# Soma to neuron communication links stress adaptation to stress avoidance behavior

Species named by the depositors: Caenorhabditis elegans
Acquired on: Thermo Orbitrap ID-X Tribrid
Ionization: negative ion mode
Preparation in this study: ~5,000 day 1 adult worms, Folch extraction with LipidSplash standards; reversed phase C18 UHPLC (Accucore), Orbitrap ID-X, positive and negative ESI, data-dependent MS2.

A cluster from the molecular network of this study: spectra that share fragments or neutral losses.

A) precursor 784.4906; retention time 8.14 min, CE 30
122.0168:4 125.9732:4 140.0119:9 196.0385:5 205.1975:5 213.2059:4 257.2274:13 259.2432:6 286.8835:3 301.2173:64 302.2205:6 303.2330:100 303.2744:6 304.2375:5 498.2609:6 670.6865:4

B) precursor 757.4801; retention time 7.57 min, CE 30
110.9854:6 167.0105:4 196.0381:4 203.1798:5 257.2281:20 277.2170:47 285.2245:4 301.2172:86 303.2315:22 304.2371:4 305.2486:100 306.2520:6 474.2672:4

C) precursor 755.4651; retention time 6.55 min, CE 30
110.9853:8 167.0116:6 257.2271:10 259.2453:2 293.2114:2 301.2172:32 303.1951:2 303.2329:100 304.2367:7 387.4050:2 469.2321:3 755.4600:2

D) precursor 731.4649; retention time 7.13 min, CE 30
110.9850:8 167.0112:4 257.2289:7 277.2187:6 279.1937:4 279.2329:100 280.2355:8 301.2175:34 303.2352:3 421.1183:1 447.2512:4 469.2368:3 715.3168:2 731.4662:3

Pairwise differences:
A vs C: delta m/z 29.0255, +CH3N
C vs D: delta m/z 24.0002, +C2
B vs D: delta m/z 26.0152, +C2H2

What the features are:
A: Level 3: PE 20:4_20:5 | C45H72NO8P | [M-H]-. Double-bond positions are not determined.
C: C44H68O8P-; most likely C44H69O8P as [M-H]-. No structure assigned. Likely class: Glycerophospholipids.
D: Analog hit: *OCC(COP(=O)(O)OC)O* with * = 2 chains, 40:7 in total | [M-H]- | delta -28.0313 | -C2H4. Likely C42H69O8P, observed as [M-H]-. Treat the relationship as a lead only.
B: Peaks explained: 305.2486 C20H33O2-, 301.2172 C20H29O2-. C44H70O8P-; most likely C44H71O8P as [M-H]-. No structure assigned. Likely class: Glycerophospholipids. Estimated probability 0.99.
